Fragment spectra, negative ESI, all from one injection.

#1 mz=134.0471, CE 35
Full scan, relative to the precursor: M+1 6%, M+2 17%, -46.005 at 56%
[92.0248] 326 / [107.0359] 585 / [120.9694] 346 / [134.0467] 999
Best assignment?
Ion formula C5H4N5-; adduct and structure open. Confidence 1.00. RT = 8.5 min.
Fragment ions: m/z 134.0467 precursor | m/z 107.0359 C4H3N4- (loss of HCN) | m/z 92.0248 C4H2N3- (loss of CH2N2)

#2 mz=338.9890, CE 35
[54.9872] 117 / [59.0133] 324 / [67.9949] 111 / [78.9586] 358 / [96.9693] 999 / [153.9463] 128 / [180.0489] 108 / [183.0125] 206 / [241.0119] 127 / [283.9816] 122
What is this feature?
C6H13O12P2-; most likely C6H14O12P2 as [M-H]-. No structure assigned. Confidence 0.94. RT = 8.8 min.
Fragment ions: m/z 241.0119 C6H10O8P- (loss of H3PO4) | m/z 96.9693 H2O4P- | m/z 78.9586 O3P- | m/z 59.0133 C2H3O2-
Ranked candidates for C6H14O12P2 [M-H]-: 0.18 1,6-di-O-phosphono-fructose, O=C(COP(=O)(O)O)C(O)C(O)C(O)COP(=O)(O)O | 0.10 Fructose 2,6-bisphosphate, O=P(O)(O)OCC1OC(CO)(OP(=O)(O)O)C(O)C1O | 0.09 Fosfructose, O=P(O)(O)OCC1OC(O)(COP(=O)(O)O)C(O)C1O | 0.09 Glucose-1,6-diphosphate, O=P(O)(O)OCC1OC(OP(=O)(O)O)C(O)C(O)C1O | 0.06 O=C(C(CO)OP(=O)(O)O)C(O)C(O)COP(=O)(O)O | 0.48 other

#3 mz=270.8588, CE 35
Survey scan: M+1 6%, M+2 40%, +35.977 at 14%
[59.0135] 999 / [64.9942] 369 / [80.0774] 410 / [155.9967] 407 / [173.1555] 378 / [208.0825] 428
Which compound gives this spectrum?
No annotation. RT = 9.7 min

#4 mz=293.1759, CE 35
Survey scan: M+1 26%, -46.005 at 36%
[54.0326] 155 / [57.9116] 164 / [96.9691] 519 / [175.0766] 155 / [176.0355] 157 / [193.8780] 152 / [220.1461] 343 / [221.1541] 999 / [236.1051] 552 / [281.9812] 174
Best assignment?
Ion formula C17H25O4-; adduct and structure open. Confidence 1.00. RT = 10.6 min.
Fragment ions: m/z 236.1051 C13H16O4-• | m/z 221.1541 C14H21O2- (loss of C3H4O2) | m/z 220.1461 C14H20O2-• | m/z 175.0766 C11H11O2- (loss of C6H14O2)

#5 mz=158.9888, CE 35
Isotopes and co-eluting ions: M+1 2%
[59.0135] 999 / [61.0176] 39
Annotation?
Not annotated. RT = 10.6 min

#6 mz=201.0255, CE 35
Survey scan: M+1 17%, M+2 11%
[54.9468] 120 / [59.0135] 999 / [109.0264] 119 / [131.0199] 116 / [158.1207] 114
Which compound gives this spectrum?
No annotation. RT = 11.0 min

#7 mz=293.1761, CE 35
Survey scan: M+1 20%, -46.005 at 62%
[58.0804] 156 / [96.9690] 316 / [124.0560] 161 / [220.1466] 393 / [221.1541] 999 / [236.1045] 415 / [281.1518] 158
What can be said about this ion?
Ion formula C17H25O4-; adduct and structure open. Confidence 1.00. RT = 11.1 min.
Fragment ions: m/z 236.1045 C13H16O4-• | m/z 221.1541 C14H21O2- (loss of C3H4O2) | m/z 220.1466 C14H20O2-•

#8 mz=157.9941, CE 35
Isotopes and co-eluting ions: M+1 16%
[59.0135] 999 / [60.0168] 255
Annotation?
Unassigned. RT = 14.7 min

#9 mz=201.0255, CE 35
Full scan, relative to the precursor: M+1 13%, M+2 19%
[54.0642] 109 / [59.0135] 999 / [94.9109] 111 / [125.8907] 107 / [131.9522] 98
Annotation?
Not annotated. RT = 14.7 min

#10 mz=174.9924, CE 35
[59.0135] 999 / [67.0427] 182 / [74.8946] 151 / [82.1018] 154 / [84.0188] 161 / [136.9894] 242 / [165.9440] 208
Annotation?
Not annotated. RT = 14.7 min

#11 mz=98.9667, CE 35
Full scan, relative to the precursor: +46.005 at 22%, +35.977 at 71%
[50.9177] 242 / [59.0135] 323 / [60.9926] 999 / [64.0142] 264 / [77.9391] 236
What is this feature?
Unknown. RT = 15.6 min

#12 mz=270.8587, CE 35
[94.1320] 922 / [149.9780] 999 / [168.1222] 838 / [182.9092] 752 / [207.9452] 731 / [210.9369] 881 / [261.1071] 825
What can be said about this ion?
Not annotated. RT = 15.7 min

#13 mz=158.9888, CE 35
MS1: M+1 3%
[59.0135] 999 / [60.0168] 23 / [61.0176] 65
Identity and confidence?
No confident match or formula. RT = 16.9 min

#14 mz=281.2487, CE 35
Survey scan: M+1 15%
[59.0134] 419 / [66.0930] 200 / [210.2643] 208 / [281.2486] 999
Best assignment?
Ion formula C18H33O2-; adduct and structure open. Confidence 0.91. RT = 17.8 min.
Fragment ions: m/z 281.2486 precursor | m/z 59.0134 C2H3O2-

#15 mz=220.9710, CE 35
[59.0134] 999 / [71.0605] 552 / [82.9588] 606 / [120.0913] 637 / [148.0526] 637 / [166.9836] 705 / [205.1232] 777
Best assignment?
No confident match or formula. RT = 18.0 min

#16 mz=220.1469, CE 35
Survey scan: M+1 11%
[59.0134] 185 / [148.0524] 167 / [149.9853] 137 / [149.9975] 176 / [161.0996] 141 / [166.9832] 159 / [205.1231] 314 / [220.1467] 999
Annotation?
Unassigned. RT = 18.0 min

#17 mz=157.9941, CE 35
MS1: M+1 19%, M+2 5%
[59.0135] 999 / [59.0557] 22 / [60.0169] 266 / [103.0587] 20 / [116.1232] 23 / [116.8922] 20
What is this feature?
No confident match or formula. RT = 18.1 min

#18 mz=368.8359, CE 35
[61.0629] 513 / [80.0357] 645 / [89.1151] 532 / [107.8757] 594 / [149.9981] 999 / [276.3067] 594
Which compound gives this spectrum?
Not annotated. RT = 18.8 min

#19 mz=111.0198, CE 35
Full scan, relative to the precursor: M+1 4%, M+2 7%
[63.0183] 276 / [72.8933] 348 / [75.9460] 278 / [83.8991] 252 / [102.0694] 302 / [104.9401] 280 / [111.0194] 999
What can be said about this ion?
No annotation. RT = 19.1 min

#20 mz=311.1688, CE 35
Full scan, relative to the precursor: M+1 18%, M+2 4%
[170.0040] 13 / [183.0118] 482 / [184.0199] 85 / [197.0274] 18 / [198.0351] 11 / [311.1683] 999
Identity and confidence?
C17H27O3S-; most likely C17H28O3S as [M-H]-. No structure assigned. Confidence 0.99. RT = 19.4 min.
Fragment ions: m/z 311.1683 precursor | m/z 184.0199 C8H8O3S-• | m/z 183.0118 C8H7O3S- (loss of C9H20)
Ranked candidates for C17H28O3S [M-H]-: 0.13 4-undecan-3-ylbenzenesulfonic acid, CCCCCCCCC(CC)c1ccc(S(=O)(=O)O)cc1 | 0.11 4-undecan-6-ylbenzenesulfonic acid, CCCCCC(CCCCC)c1ccc(S(=O)(=O)O)cc1 | 0.07 C11-LAS, CCCCCCC(CCCC)c1ccc(S(=O)(=O)O)cc1 | 0.07 4-undecan-2-ylbenzenesulfonic acid, CCCCCCCCCC(C)c1ccc(S(=O)(=O)O)cc1 | 0.62 other

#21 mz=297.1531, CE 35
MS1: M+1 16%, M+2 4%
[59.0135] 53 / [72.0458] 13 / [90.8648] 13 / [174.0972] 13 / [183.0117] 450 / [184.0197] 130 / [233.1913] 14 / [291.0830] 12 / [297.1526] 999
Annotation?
C16H25O3S-; most likely C16H26O3S as [M-H]-. No structure assigned. Class: Benzene and substituted derivatives. Confidence 0.99. RT = 19.4 min.
Fragment ions: m/z 297.1526 precursor | m/z 184.0197 C8H8O3S-• | m/z 183.0117 C8H7O3S- (loss of C8H18) | m/z 59.0135 C2H3O2-
Ranked candidates for C16H26O3S [M-H]-: 0.09 4-decan-2-ylbenzenesulfonic acid, CCCCCCCCC(C)c1ccc(S(=O)(=O)O)cc1 | 0.06 4-decan-3-ylbenzenesulfonic acid, CCCCCCCC(CC)c1ccc(S(=O)(=O)O)cc1 | 0.85 other

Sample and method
Organism: Vibrio cholerae
Acquired on: Thermo Fusion Orbitrap
Sample: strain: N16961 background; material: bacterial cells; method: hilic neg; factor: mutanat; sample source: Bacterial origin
Study: (p)ppGpp and DksA play crucial role in reducing the efficacy of -lactam antibiotics by modulating bacterial membrane permeability
